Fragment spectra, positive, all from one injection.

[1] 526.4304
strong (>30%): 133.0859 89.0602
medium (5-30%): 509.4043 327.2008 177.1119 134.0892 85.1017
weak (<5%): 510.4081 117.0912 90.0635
Ion C27H60NO8+, likely [M+NH4]+ of C27H56O8; structure open. Class: Organooxygen compounds. Confidence 0.96. Elutes at 336 s.
Peaks:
  509.4043 C27H57O8+ (NH3 lost)
  327.2008 C14H31O8+
  117.0912 C6H13O2+
  85.1017 C6H13+
Structure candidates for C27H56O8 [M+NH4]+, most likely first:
  CCCCCCCCCCCCCOCCOCCOCCOCCOCCOCCOCCO 0.19
  CCCCCCCCCCCC(C)OCCOCCOCCOCCOCCOCCOCCO (in silico) 0.10
  none of these 0.71

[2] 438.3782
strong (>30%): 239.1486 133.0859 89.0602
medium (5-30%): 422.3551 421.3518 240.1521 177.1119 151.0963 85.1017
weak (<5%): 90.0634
Ion C23H52NO6+, likely [M+NH4]+ of C23H48O6; structure open. Class: Organooxygen compounds. Confidence 0.99. Elutes at 339 s.
Peaks:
  421.3518 C23H49O6+ (NH3 lost)
  239.1486 C10H23O6+
  151.0963 C6H15O4+
  85.1017 C6H13+
Structure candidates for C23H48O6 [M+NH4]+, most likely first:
  2-[2-[2-[2-(2-tridecoxyethoxy)ethoxy]ethoxy]ethoxy]ethanol, CCCCCCCCCCCCCOCCOCCOCCOCCOCCO 0.30
  none of these 0.70

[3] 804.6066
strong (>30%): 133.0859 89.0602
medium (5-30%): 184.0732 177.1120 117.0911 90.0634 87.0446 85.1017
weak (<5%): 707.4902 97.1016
Ion C40H86NO14+, likely [M+NH4]+ of C40H82O14; structure open. Class: Organooxygen compounds. Confidence 0.92. Elutes at 344 s.
Peaks:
  177.1120 C8H17O4+
  133.0859 C6H13O3+
  117.0911 C6H13O2+
  97.1016 C7H13+
  89.0602 C4H9O2+
  87.0446 C4H7O2+
  85.1017 C6H13+
Structure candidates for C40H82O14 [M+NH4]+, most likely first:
  CCCCCCCCCCCCCCOCCOCCOCCOCCOCCOCCOCCOCCOCCOCCOCCOCCOCCO 0.49
  none of these 0.51

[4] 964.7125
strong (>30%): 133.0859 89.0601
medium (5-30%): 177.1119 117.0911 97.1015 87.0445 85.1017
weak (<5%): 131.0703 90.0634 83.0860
Ion C48H102NO17+, likely [M+NH4]+ of C48H98O17; structure open. Confidence 0.96. Elutes at 355 s.
Peaks:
  177.1119 C8H17O4+
  133.0859 C6H13O3+
  131.0703 C6H11O3+
  117.0911 C6H13O2+
  97.1015 C7H13+
  89.0601 C4H9O2+
  87.0445 C4H7O2+
  85.1017 C6H13+
  83.0860 C6H11+
Structure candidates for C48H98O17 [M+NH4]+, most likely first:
  CCCCCCCCCCCCCCCCOCCOCCOCCOCCOCCOCCOCCOCCOCCOCCOCCOCCOCCOCCOCCOCCO 0.30
  none of these 0.70

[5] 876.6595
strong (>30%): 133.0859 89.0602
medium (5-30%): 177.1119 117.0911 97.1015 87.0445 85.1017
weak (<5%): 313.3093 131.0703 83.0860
Ion C44H94NO15+, likely [M+NH4]+ of C44H90O15; structure open. Class: Organooxygen compounds. Confidence 0.96. Elutes at 357 s.
Peaks:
  313.3093 C20H41O2+
  177.1119 C8H17O4+
  133.0859 C6H13O3+
  131.0703 C6H11O3+
  117.0911 C6H13O2+
  97.1015 C7H13+
  89.0602 C4H9O2+
  87.0445 C4H7O2+
  85.1017 C6H13+
  83.0860 C6H11+
Structure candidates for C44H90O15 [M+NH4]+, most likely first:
  CCCCCCCCCCCCCCCCOCCOCCOCCOCCOCCOCCOCCOCCOCCOCCOCCOCCOCCOCCO 0.43
  none of these 0.57

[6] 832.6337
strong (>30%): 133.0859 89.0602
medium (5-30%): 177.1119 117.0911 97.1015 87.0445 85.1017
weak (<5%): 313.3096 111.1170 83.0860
Ion C42H90NO14+, likely [M+NH4]+ of C42H86O14; structure open. Class: Organooxygen compounds. Confidence 0.96. Elutes at 357 s.
Peaks:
  313.3096 C20H41O2+
  177.1119 C8H17O4+
  133.0859 C6H13O3+
  117.0911 C6H13O2+
  97.1015 C7H13+
  89.0602 C4H9O2+
  87.0445 C4H7O2+
  85.1017 C6H13+
Structure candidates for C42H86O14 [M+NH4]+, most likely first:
  CCCCCCCCCCCCCCCCOCCOCCOCCOCCOCCOCCOCCOCCOCCOCCOCCOCCOCCO 0.30
  none of these 0.70

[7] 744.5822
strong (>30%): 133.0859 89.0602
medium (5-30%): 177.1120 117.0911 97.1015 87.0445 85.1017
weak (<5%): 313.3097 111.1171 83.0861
Ion C38H82NO12+, likely [M+NH4]+ of C38H78O12; structure open. Class: Organooxygen compounds. Confidence 0.96. Elutes at 359 s.
Peaks:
  313.3097 C20H41O2+
  177.1120 C8H17O4+
  133.0859 C6H13O3+
  117.0911 C6H13O2+
  111.1171 C8H15+
  97.1015 C7H13+
  89.0602 C4H9O2+
  87.0445 C4H7O2+
  85.1017 C6H13+
  83.0861 C6H11+
Structure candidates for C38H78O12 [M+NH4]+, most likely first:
  CCCCCCCCCCCCCCCCOCCOCCOCCOCCOCCOCCOCCOCCOCCOCCOCCO 0.44
  none of these 0.56

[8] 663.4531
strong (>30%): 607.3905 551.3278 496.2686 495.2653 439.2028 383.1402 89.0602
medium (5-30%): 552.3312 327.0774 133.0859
Tentative: Tris(2,4-di-tert-butylphenyl)phosphate (C42H63O4P, [M+H]+), CC(C)(C)c1ccc(OP(=O)(Oc2ccc(C(C)(C)C)cc2C(C)(C)C)Oc2ccc(C(C)(C)C)cc2C(C)(C)C)c(C(C)(C)C)c1, or a close isomer. (Organic phosphoric acids and derivatives). Elutes at 364 s.
Peaks:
  607.3905 C38H56O4P+ (C4H8 lost)
  551.3278 C34H48O4P+
  495.2653 C30H40O4P+
  439.2028 C26H32O4P+
  383.1402 C22H24O4P+
  327.0774 C18H16O4P+

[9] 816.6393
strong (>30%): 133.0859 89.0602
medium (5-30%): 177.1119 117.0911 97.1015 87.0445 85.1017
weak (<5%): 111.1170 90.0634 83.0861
Ion C42H90NO13+, likely [M+NH4]+ of C42H86O13; structure open. Class: Organooxygen compounds. Confidence 0.97. Elutes at 376 s.
Peaks:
  177.1119 C8H17O4+
  133.0859 C6H13O3+
  117.0911 C6H13O2+
  111.1170 C8H15+
  97.1015 C7H13+
  89.0602 C4H9O2+
  87.0445 C4H7O2+
  85.1017 C6H13+
  83.0861 C6H11+
Structure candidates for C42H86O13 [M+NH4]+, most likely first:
  CCCCCCCCCCCCCCCCCCOCCOCCOCCOCCOCCOCCOCCOCCOCCOCCOCCOCCO 0.30
  none of these 0.70

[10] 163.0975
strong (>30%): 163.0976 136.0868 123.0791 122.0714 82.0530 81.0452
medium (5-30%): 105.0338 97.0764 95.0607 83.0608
The ion is C8H11N4+. Confidence 1.00. Elutes at 394 s.
Peaks:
  163.0976 C8H11N4+ (precursor)
  136.0868 C7H10N3+ (HCN lost)
  122.0714 C6H8N3+ (C2H3N lost)
  97.0764 C5H9N2+ (C3H2N2 lost)
  95.0607 C5H7N2+ (C3H4N2 lost)
  83.0608 C4H7N2+ (C4H4N2 lost)
  81.0452 C4H5N2+ (C4H6N2 lost)

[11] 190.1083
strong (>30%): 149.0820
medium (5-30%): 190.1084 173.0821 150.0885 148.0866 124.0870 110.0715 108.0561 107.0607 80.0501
The ion is C9H12N5+. Confidence 0.97. Elutes at 402 s.
Peaks:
  190.1084 C9H12N5+ (precursor)
  173.0821 C9H9N4+ (NH3 lost)
  149.0820 C7H9N4+ (C2H3N lost)
  148.0866 C8H10N3+ (CH2N2 lost)
  124.0870 C6H10N3+ (C3H2N2 lost)
  110.0715 C5H8N3+ (C4H4N2 lost)
  108.0561 C5H6N3+ (C4H6N2 lost)
  107.0607 C6H7N2+ (C3H5N3 lost)
  80.0501 C5H6N+

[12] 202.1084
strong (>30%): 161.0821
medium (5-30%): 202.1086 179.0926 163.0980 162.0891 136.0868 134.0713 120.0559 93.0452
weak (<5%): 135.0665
The ion is C10H12N5+. Confidence 0.99. Elutes at 402 s.
Peaks:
  202.1086 C10H12N5+ (precursor)
  163.0980 C8H11N4+ (C2HN lost)
  161.0821 C8H9N4+ (C2H3N lost)
  136.0868 C7H10N3+ (C3H2N2 lost)
  135.0665 C6H7N4+ (C4H5N lost)
  134.0713 C7H8N3+ (C3H4N2 lost)
  120.0559 C6H6N3+ (C4H6N2 lost)
  93.0452 C5H5N2+

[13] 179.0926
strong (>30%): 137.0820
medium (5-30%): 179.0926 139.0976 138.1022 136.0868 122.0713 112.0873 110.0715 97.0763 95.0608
The ion is C8H11N4O+. Confidence 0.96. Elutes at 410 s.
Peaks:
  179.0926 C8H11N4O+ (precursor)
  137.0820 C6H9N4+ (C2H2O lost)
  136.0868 C7H10N3+ (HNCO lost)
  122.0713 C6H8N3+ (C2H3NO lost)
  112.0873 C5H10N3+ (C3HNO lost)
  110.0715 C5H8N3+ (C3H3NO lost)
  97.0763 C5H9N2+ (C3H2N2O lost)
  95.0608 C5H7N2+ (C3H4N2O lost)

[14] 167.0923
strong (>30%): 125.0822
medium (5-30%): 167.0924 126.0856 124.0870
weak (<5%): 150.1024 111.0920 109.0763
The ion is C7H11N4O+. Class: Organonitrogen compounds. Confidence 0.98. Elutes at 417 s.
Peaks:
  167.0924 C7H11N4O+ (precursor)
  125.0822 C5H9N4+ (C2H2O lost)
  124.0870 C6H10N3+ (HNCO lost)
  109.0763 C6H9N2+ (CH2N2O lost)

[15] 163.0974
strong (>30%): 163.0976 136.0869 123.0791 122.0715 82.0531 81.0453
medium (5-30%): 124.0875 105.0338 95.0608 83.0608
The ion is C8H11N4+. Confidence 1.00. Elutes at 420 s.
Peaks:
  163.0976 C8H11N4+ (precursor)
  136.0869 C7H10N3+ (HCN lost)
  124.0875 C6H10N3+ (C2HN lost)
  122.0715 C6H8N3+ (C2H3N lost)
  95.0608 C5H7N2+ (C3H4N2 lost)
  83.0608 C4H7N2+ (C4H4N2 lost)
  81.0453 C4H5N2+ (C4H6N2 lost)

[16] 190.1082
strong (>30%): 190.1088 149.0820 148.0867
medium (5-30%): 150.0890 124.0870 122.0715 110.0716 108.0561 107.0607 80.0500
The ion is C9H12N5+. Confidence 0.97. Elutes at 423 s.
Peaks:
  190.1088 C9H12N5+ (precursor)
  149.0820 C7H9N4+ (C2H3N lost)
  148.0867 C8H10N3+ (CH2N2 lost)
  124.0870 C6H10N3+ (C3H2N2 lost)
  122.0715 C6H8N3+ (C3H4N2 lost)
  110.0716 C5H8N3+ (C4H4N2 lost)
  108.0561 C5H6N3+ (C4H6N2 lost)
  107.0607 C6H7N2+ (C3H5N3 lost)
  80.0500 C5H6N+

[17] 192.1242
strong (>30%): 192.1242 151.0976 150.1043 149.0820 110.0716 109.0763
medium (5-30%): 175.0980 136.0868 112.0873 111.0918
The ion is C9H14N5+. Confidence 0.96. Elutes at 428 s.
Peaks:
  192.1242 C9H14N5+ (precursor)
  175.0980 C9H11N4+ (NH3 lost)
  151.0976 C7H11N4+ (C2H3N lost)
  149.0820 C7H9N4+ (C2H5N lost)
  136.0868 C7H10N3+ (C2H4N2 lost)
  112.0873 C5H10N3+ (C4H4N2 lost)
  111.0918 C6H11N2+ (C3H3N3 lost)
  110.0716 C5H8N3+ (C4H6N2 lost)
  109.0763 C6H9N2+ (C3H5N3 lost)

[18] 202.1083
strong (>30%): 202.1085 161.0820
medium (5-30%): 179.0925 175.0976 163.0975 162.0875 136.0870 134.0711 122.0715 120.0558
The ion is C10H12N5+. Confidence 0.99. Elutes at 434 s.
Peaks:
  202.1085 C10H12N5+ (precursor)
  175.0976 C9H11N4+ (HCN lost)
  163.0975 C8H11N4+ (C2HN lost)
  161.0820 C8H9N4+ (C2H3N lost)
  136.0870 C7H10N3+ (C3H2N2 lost)
  134.0711 C7H8N3+ (C3H4N2 lost)
  122.0715 C6H8N3+ (C4H4N2 lost)
  120.0558 C6H6N3+ (C4H6N2 lost)

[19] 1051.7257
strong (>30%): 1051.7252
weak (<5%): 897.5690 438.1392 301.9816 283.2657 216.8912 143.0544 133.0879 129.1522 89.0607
Unknown. Elutes at 442 s.

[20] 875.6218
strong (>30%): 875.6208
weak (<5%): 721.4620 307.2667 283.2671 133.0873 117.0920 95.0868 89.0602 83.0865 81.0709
Unknown. Elutes at 445 s.

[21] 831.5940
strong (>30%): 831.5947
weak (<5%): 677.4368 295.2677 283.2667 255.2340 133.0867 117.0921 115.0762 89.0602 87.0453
No confident match or formula. Elutes at 445 s.

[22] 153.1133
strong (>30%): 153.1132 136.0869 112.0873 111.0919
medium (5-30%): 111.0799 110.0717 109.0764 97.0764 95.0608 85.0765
The ion is C7H13N4+. Confidence 1.00. Elutes at 448 s.
Peaks:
  153.1132 C7H13N4+ (precursor)
  136.0869 C7H10N3+ (NH3 lost)
  112.0873 C5H10N3+ (C2H3N lost)
  111.0919 C6H11N2+ (CH2N2 lost)
  110.0717 C5H8N3+ (C2H5N lost)
  109.0764 C6H9N2+ (CH4N2 lost)
  97.0764 C5H9N2+ (C2H4N2 lost)
  95.0608 C5H7N2+ (C2H6N2 lost)
  85.0765 C4H9N2+ (C3H4N2 lost)

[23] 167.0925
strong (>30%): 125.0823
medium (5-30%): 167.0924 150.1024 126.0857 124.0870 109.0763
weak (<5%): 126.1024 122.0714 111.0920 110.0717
Ion C7H11N4O+, likely [M+H]+ of C7H10N4O; structure open. Class: Organonitrogen compounds. Confidence 0.95. Elutes at 451 s.
Peaks:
  167.0924 C7H11N4O+ (precursor)
  125.0823 C5H9N4+ (C2H2O lost)
  124.0870 C6H10N3+ (HNCO lost)
  109.0763 C6H9N2+ (CH2N2O lost)
Structure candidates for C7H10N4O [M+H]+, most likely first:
  CC(=O)Nc1nc(C)nc(C)n1 (in silico) 0.06
  CC(=O)Nc1nnc(C)c(C)n1 (in silico) 0.05
  N-[6-(methylamino)pyrimidin-4-yl]acetamide, CNc1cc(NC(C)=O)ncn1 0.04
  none of these 0.85

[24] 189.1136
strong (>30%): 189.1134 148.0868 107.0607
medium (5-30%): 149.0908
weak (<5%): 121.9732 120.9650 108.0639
The ion is C10H13N4+. Confidence 0.99. Elutes at 467 s.
Peaks:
  189.1134 C10H13N4+ (precursor)
  148.0868 C8H10N3+ (C2H3N lost)
  107.0607 C6H7N2+ (C4H6N2 lost)

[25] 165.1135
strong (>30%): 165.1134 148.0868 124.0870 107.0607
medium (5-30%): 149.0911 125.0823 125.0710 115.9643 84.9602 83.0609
The ion is C8H13N4+. Confidence 1.00. Elutes at 467 s.
Peaks:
  165.1134 C8H13N4+ (precursor)
  148.0868 C8H10N3+ (NH3 lost)
  125.0823 C5H9N4+ (C3H4 lost)
  124.0870 C6H10N3+ (C2H3N lost)
  107.0607 C6H7N2+ (C2H6N2 lost)
  83.0609 C4H7N2+ (C4H6N2 lost)

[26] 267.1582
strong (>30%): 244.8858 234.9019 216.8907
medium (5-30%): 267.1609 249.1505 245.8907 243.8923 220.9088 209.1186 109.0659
Unassigned. Elutes at 492 s.

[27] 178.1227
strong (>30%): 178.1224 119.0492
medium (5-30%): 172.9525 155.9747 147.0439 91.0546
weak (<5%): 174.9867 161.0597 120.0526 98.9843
The ion is C11H16NO+. Confidence 1.00. Elutes at 518 s.
Peaks:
  178.1224 C11H16NO+ (precursor)
  119.0492 C8H7O+ (C3H9N lost)
  91.0546 C7H7+ (C4H9NO lost)

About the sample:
Listed for the study as a whole: Homo sapiens, environmental samples
Mass spectrometer: Orbitrap (Q-Exactive)
Preparation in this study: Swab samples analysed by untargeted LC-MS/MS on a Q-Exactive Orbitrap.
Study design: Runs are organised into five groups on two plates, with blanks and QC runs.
Run details: material: swab
Accession: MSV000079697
